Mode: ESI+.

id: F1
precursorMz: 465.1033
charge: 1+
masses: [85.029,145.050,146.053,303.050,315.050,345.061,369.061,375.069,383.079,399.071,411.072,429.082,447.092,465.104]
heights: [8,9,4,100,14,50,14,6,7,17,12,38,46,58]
assignment: ["C4H5O2+","C6H9O4+",null,"C15H11O7+","C16H11O7+","C17H13O8+","C19H13O8+ (C2H8O4 lost)",null,null,"C20H15O9+ (CH6O3 lost)","C21H15O9+ (3 H2O lost)","C21H17O10+ (2 H2O lost)","C21H19O11+ (H2O lost)","precursor"]
Assignment: Composition C21H21O12+; not identified further. Likely class: Flavonoids. Confidence 1.00. Elutes at 233 s.

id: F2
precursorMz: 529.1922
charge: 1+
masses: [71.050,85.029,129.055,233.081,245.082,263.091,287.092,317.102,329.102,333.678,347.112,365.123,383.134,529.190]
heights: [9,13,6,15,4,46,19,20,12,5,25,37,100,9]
assignment: ["C4H7O+","C4H5O2+","C6H9O3+","C13H13O4+","C14H13O4+","C14H15O5+","C16H15O5+","C17H17O6+",null,null,"C18H19O7+","C18H21O8+","C18H23O9+","precursor"]
Assignment: Likely formula C24H32O13 ([M+H]+, ion C24H33O13+). Likely class: Organooxygen compounds. Confidence 0.99. Elutes at 234 s.

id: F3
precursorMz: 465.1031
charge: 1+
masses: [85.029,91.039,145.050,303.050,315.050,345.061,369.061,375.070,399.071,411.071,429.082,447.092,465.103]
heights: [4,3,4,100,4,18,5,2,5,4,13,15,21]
assignment: ["C4H5O2+",null,null,"C15H11O7+","C16H11O7+","C17H13O8+","C19H13O8+ (C2H8O4 lost)",null,"C20H15O9+ (CH6O3 lost)",null,"C21H17O10+ (2 H2O lost)","C21H19O11+ (H2O lost)","precursor"]
Assignment: Composition C21H21O12+; not identified further. Likely class: Flavonoids. Confidence 1.00. Elutes at 234 s.

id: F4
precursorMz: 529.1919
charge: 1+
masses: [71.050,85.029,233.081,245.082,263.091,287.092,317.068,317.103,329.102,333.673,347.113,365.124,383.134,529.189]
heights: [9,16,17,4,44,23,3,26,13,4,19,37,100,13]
assignment: ["C4H7O+","C4H5O2+","C13H13O4+",null,"C14H15O5+","C16H15O5+",null,"C17H17O6+",null,null,"C18H19O7+","C18H21O8+","C18H23O9+","precursor"]
Assignment: Likely formula C24H32O13 ([M+H]+, ion C24H33O13+). Likely class: Organooxygen compounds. Confidence 0.99. Elutes at 235 s.

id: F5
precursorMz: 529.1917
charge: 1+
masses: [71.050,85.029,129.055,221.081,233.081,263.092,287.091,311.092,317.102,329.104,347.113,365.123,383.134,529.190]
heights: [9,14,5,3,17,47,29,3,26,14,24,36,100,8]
assignment: ["C4H7O+","C4H5O2+","C6H9O3+",null,"C13H13O4+","C14H15O5+","C16H15O5+",null,"C17H17O6+",null,"C18H19O7+","C18H21O8+","C18H23O9+","precursor"]
Assignment: Likely formula C24H32O13 ([M+H]+, ion C24H33O13+). Likely class: Organooxygen compounds. Confidence 1.00. Elutes at 236 s.

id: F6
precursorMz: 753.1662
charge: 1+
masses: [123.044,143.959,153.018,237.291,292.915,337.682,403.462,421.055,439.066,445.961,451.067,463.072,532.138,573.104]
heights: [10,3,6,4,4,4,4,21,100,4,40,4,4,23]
assignment: ["C7H7O2+",null,"C7H5O4+",null,null,null,null,"C22H13O9+","C22H15O10+",null,"C23H15O10+",null,null,"C30H21O12+"]
Assignment: Likely formula C36H32O18 ([M+H]+, ion C36H33O18+). Confidence 0.88. Elutes at 237 s.

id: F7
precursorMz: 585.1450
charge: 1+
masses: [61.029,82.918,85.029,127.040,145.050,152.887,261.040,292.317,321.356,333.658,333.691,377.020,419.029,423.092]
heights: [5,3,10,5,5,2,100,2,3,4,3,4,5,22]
assignment: ["C2H5O2+",null,"C4H5O2+","C6H7O3+","C6H9O4+",null,"C13H9O6+",null,null,null,null,null,null,"C19H19O11+"]
Assignment: Likely formula C25H28O16 ([M+H]+, ion C25H29O16+). Likely class: Benzopyrans. Confidence 0.96. Elutes at 237 s.

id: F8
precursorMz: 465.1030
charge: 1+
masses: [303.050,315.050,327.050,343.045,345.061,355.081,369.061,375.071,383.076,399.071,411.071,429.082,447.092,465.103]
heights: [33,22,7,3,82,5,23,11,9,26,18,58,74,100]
assignment: ["C15H11O7+","C16H11O7+","C17H11O7+",null,"C17H13O8+","C19H15O7+","C19H13O8+ (C2H8O4 lost)","C18H15O9+ (C3H6O3 lost)","C20H15O8+ (CH6O4 lost)","C20H15O9+ (CH6O3 lost)","C21H15O9+ (3 H2O lost)","C21H17O10+ (2 H2O lost)","C21H19O11+ (H2O lost)","precursor"]
Assignment: Composition C21H21O12+; not identified further. Likely class: Flavonoids. Confidence 1.00. Elutes at 237 s.

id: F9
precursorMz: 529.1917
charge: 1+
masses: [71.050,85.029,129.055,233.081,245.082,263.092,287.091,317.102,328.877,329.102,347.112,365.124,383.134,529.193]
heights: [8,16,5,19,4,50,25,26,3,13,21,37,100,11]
assignment: ["C4H7O+","C4H5O2+","C6H9O3+","C13H13O4+",null,"C14H15O5+","C16H15O5+","C17H17O6+",null,null,"C18H19O7+","C18H21O8+","C18H23O9+","precursor"]
Assignment: Likely formula C24H32O13 ([M+H]+, ion C24H33O13+). Likely class: Organooxygen compounds. Confidence 1.00. Elutes at 237 s.

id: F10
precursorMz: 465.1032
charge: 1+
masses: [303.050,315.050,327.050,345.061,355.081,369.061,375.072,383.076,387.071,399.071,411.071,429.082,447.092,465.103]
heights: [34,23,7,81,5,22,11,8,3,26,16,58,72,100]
assignment: ["C15H11O7+","C16H11O7+","C17H11O7+","C17H13O8+","C19H15O7+","C19H13O8+ (C2H8O4 lost)","C18H15O9+ (C3H6O3 lost)","C20H15O8+ (CH6O4 lost)",null,"C20H15O9+ (CH6O3 lost)","C21H15O9+ (3 H2O lost)","C21H17O10+ (2 H2O lost)","C21H19O11+ (H2O lost)","precursor"]
Assignment: Composition C21H21O12+; not identified further. Likely class: Flavonoids. Confidence 1.00. Elutes at 238 s.

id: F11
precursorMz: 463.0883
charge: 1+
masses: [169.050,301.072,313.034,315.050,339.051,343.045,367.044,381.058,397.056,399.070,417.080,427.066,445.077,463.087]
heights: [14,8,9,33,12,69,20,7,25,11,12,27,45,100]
assignment: ["C8H9O4+","C16H13O6+","C16H9O7+","C16H11O7+","C18H11O7+","C17H11O8+","C19H11O8+ (C2H8O4 lost)",null,"C20H13O9+ (CH6O3 lost)","C20H15O9+ (CH2O2 + H2O lost)","C20H17O10+ (CH2O2 lost)","C21H15O10+ (2 H2O lost)","C21H17O11+ (H2O lost)","precursor"]
Assignment: Composition C21H19O12+; not identified further. Likely class: Flavonoids. Confidence 0.97. Elutes at 239 s.

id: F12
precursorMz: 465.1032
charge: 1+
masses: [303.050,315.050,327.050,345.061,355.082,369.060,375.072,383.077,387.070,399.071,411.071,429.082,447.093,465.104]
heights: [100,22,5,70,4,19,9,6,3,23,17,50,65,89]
assignment: ["C15H11O7+","C16H11O7+","C17H11O7+","C17H13O8+","C19H15O7+","C19H13O8+ (C2H8O4 lost)","C18H15O9+ (C3H6O3 lost)","C20H15O8+ (CH6O4 lost)",null,"C20H15O9+ (CH6O3 lost)","C21H15O9+ (3 H2O lost)","C21H17O10+ (2 H2O lost)","C21H19O11+ (H2O lost)","precursor"]
Assignment: Composition C21H21O12+; not identified further. Likely class: Flavonoids. Confidence 1.00. Elutes at 239 s.

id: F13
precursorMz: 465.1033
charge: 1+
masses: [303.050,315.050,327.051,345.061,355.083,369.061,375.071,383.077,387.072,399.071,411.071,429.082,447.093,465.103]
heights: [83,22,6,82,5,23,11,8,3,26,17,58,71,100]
assignment: ["C15H11O7+","C16H11O7+","C17H11O7+","C17H13O8+","C19H15O7+","C19H13O8+ (C2H8O4 lost)","C18H15O9+ (C3H6O3 lost)","C20H15O8+ (CH6O4 lost)",null,"C20H15O9+ (CH6O3 lost)","C21H15O9+ (3 H2O lost)","C21H17O10+ (2 H2O lost)","C21H19O11+ (H2O lost)","precursor"]
Assignment: Composition C21H21O12+; not identified further. Likely class: Flavonoids. Confidence 1.00. Elutes at 240 s.

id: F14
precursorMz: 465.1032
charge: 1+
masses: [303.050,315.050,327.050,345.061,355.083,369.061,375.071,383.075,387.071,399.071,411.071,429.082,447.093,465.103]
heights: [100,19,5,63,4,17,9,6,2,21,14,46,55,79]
assignment: ["C15H11O7+","C16H11O7+","C17H11O7+","C17H13O8+","C19H15O7+","C19H13O8+ (C2H8O4 lost)","C18H15O9+ (C3H6O3 lost)","C20H15O8+ (CH6O4 lost)",null,"C20H15O9+ (CH6O3 lost)","C21H15O9+ (3 H2O lost)","C21H17O10+ (2 H2O lost)","C21H19O11+ (H2O lost)","precursor"]
Assignment: Composition C21H21O12+; not identified further. Likely class: Flavonoids. Confidence 1.00. Elutes at 241 s.

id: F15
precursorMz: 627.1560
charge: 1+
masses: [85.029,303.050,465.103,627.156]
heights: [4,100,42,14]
assignment: [null,"C15H11O7+","C21H21O12+","precursor"]
Assignment: Composition C27H31O17+; not identified further. Likely class: Flavonoids. Confidence 1.00. Elutes at 241 s.
Chance of each structure for C27H30O17 [M+H]+: q-Gal-glu, O=c1c(OC2OC(CO)C(O)C(O)C2O)c(-c2ccc(O)c(O)c2)oc2cc(OC3OC(CO)C(O)C(O)C3O)cc(O)c12, p=0.12; other, p=0.88

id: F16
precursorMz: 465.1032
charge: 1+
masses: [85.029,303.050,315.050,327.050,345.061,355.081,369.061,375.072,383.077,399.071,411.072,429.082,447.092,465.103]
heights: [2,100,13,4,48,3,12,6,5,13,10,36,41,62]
assignment: [null,"C15H11O7+","C16H11O7+","C17H11O7+","C17H13O8+",null,"C19H13O8+ (C2H8O4 lost)","C18H15O9+ (C3H6O3 lost)","C20H15O8+ (CH6O4 lost)","C20H15O9+ (CH6O3 lost)","C21H15O9+ (3 H2O lost)","C21H17O10+ (2 H2O lost)","C21H19O11+ (H2O lost)","precursor"]
Assignment: Composition C21H21O12+; not identified further. Likely class: Flavonoids. Confidence 1.00. Elutes at 242 s.

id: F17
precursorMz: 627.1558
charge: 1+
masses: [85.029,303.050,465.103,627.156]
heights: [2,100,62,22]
assignment: [null,"C15H11O7+","C21H21O12+","precursor"]
Assignment: Composition C27H31O17+; not identified further. Likely class: Flavonoids. Confidence 1.00. Elutes at 242 s.
Chance of each structure for C27H30O17 [M+H]+: q-Gal-glu, O=c1c(OC2OC(CO)C(O)C(O)C2O)c(-c2ccc(O)c(O)c2)oc2cc(OC3OC(CO)C(O)C(O)C3O)cc(O)c12, p=0.12; other, p=0.88

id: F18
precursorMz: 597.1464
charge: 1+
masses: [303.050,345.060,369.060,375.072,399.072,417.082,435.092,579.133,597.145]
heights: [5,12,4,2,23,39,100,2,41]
assignment: ["C15H11O7+","C17H13O8+","C19H13O8+",null,"C20H15O9+","C20H17O10+","C20H19O11+",null,"precursor"]
Assignment: Composition C26H29O16+; not identified further. Likely class: Flavonoids. Confidence 1.00. Elutes at 243 s.

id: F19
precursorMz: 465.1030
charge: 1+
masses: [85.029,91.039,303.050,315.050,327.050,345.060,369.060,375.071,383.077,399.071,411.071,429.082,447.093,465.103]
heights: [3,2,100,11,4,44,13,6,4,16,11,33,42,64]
assignment: [null,null,"C15H11O7+","C16H11O7+",null,"C17H13O8+","C19H13O8+ (C2H8O4 lost)","C18H15O9+ (C3H6O3 lost)",null,"C20H15O9+ (CH6O3 lost)","C21H15O9+ (3 H2O lost)","C21H17O10+ (2 H2O lost)","C21H19O11+ (H2O lost)","precursor"]
Assignment: Composition C21H21O12+; not identified further. Likely class: Flavonoids. Confidence 1.00. Elutes at 243 s.

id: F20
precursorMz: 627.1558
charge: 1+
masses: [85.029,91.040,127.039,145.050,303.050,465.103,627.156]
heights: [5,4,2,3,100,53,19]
assignment: ["C4H5O2+","C3H7O3+",null,null,"C15H11O7+","C21H21O12+","precursor"]
Assignment: Composition C27H31O17+; not identified further. Likely class: Flavonoids. Confidence 1.00. Elutes at 243 s.
Chance of each structure for C27H30O17 [M+H]+: q-Gal-glu, O=c1c(OC2OC(CO)C(O)C(O)C2O)c(-c2ccc(O)c(O)c2)oc2cc(OC3OC(CO)C(O)C(O)C3O)cc(O)c12, p=0.12; other, p=0.88

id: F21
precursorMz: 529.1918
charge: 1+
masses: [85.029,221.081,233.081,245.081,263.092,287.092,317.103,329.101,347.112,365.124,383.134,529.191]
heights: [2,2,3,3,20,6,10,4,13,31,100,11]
assignment: [null,null,null,null,"C14H15O5+","C16H15O5+","C17H17O6+",null,"C18H19O7+","C18H21O8+","C18H23O9+","precursor"]
Assignment: Composition C24H33O13+; not identified further. Likely class: Organooxygen compounds. Confidence 1.00. Elutes at 244 s.

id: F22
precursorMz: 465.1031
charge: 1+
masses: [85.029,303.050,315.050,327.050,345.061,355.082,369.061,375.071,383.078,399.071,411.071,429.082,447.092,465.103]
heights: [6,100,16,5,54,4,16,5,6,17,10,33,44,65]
assignment: ["C4H5O2+","C15H11O7+","C16H11O7+","C17H11O7+","C17H13O8+","C19H15O7+","C19H13O8+ (C2H8O4 lost)","C18H15O9+ (C3H6O3 lost)","C20H15O8+ (CH6O4 lost)","C20H15O9+ (CH6O3 lost)","C21H15O9+ (3 H2O lost)","C21H17O10+ (2 H2O lost)","C21H19O11+ (H2O lost)","precursor"]
Assignment: Composition C21H21O12+; not identified further. Likely class: Flavonoids. Confidence 1.00. Elutes at 244 s.

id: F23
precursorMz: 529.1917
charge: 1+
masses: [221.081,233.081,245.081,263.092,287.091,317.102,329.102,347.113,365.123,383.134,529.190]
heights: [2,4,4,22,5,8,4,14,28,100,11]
assignment: [null,"C13H13O4+",null,"C14H15O5+","C16H15O5+","C17H17O6+",null,"C18H19O7+","C18H21O8+","C18H23O9+","precursor"]
Assignment: Composition C24H33O13+; not identified further. Likely class: Organooxygen compounds. Confidence 1.00. Elutes at 246 s.

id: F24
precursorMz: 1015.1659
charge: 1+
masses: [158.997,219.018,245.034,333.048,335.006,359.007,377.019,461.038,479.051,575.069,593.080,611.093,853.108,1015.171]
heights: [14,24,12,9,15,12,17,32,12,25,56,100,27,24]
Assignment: Not annotated. Elutes at 248 s.

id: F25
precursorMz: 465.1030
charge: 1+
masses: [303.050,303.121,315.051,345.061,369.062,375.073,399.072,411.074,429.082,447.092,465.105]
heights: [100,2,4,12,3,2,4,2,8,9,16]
assignment: ["C15H11O7+",null,null,"C17H13O8+",null,null,null,null,"C21H17O10+ (2 H2O lost)","C21H19O11+ (H2O lost)","precursor"]
Assignment: Composition C21H21O12+; not identified further. Likely class: Flavonoids. Confidence 1.00. Elutes at 249 s.

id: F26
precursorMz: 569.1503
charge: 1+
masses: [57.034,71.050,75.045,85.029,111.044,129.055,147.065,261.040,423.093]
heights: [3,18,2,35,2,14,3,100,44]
assignment: ["C3H5O+","C4H7O+",null,"C4H5O2+",null,"C6H9O3+","C6H11O4+","C13H9O6+","C19H19O11+"]
Assignment: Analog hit: kaempferol-3-O-rutinoside | CC1OC(OCC2OC(Oc3c(-c4ccc(O)cc4)oc4cc(O)cc(O)c4c3=O)C(O)C(O)C2O)C(O)C(O)C1O | [M+H]+ | delta -26.0157 | -C2H2. Ion C25H29O15+, neutral C25H28O15. Probably C2H2 fewer; the site is not known. Elutes at 250 s.

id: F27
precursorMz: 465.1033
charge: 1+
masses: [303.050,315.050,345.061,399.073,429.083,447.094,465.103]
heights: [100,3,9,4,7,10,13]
assignment: ["C15H11O7+",null,"C17H13O8+",null,"C21H17O10+ (2 H2O lost)","C21H19O11+ (H2O lost)","precursor"]
Assignment: Composition C21H21O12+; not identified further. Likely class: Flavonoids. Confidence 1.00. Elutes at 251 s.

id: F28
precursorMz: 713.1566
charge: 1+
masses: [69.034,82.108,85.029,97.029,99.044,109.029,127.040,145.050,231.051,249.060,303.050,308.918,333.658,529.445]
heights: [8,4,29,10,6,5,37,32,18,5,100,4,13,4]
assignment: ["C4H5O+",null,"C4H5O2+","C5H5O2+","C5H7O2+","C6H5O2+","C6H7O3+","C6H9O4+","C9H11O7+","C9H13O8+","C15H11O7+",null,null,null]
Assignment: Likely formula C30H32O20 ([M+H]+, ion C30H33O20+). Likely class: Flavonoids. Confidence 0.97. Elutes at 252 s.

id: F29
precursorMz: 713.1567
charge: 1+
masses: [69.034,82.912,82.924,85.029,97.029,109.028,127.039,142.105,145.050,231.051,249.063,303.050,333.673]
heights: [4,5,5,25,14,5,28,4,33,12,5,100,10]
assignment: ["C4H5O+",null,null,"C4H5O2+","C5H5O2+","C6H5O2+","C6H7O3+",null,"C6H9O4+","C9H11O7+",null,"C15H11O7+",null]
Assignment: Composition C30H33O20+; not identified further. Likely class: Flavonoids. Confidence 1.00. Elutes at 253 s.

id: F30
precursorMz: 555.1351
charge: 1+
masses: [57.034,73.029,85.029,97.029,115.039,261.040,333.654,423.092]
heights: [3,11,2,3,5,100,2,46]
assignment: ["C3H5O+","C3H5O2+","C4H5O2+","C5H5O2+","C5H7O3+","C13H9O6+",null,"C19H19O11+"]
Assignment: Level 3: related to the [M+H]+ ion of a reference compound, COc1cc(O)c2c(=O)c(OC3OC(CO)C(O)C(O)C3OC3OCC(O)C(O)C3O)c(-c3ccc(O)c(O)c3)oc2c1, with -C3H4O (-56.0262 Da). Formula C24H26O15, [M+H]+. The scaffold is a hypothesis. Elutes at 253 s.

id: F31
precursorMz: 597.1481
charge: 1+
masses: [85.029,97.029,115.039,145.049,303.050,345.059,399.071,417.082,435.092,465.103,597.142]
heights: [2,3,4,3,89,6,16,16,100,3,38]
assignment: [null,null,null,null,"C15H11O7+","C17H13O8+","C20H15O9+","C20H17O10+","C20H19O11+",null,"precursor"]
Assignment: Composition C26H29O16+; not identified further. Likely class: Flavonoids. Confidence 1.00. Elutes at 254 s.

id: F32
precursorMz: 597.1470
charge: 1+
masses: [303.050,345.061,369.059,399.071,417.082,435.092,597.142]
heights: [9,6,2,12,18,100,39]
assignment: ["C15H11O7+","C17H13O8+",null,"C20H15O9+","C20H17O10+","C20H19O11+","precursor"]
Assignment: Composition C26H29O16+; not identified further. Likely class: Flavonoids. Confidence 1.00. Elutes at 255 s.

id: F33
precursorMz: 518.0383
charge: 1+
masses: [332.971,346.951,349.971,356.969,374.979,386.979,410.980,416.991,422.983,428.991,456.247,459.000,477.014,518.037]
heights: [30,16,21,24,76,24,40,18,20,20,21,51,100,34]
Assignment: No annotation. Elutes at 259 s.

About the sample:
Species: Hypericum perforatum
MS platform: Orbitrap Fusion
This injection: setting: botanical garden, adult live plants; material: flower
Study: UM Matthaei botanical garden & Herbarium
Keywords: Plant peptides
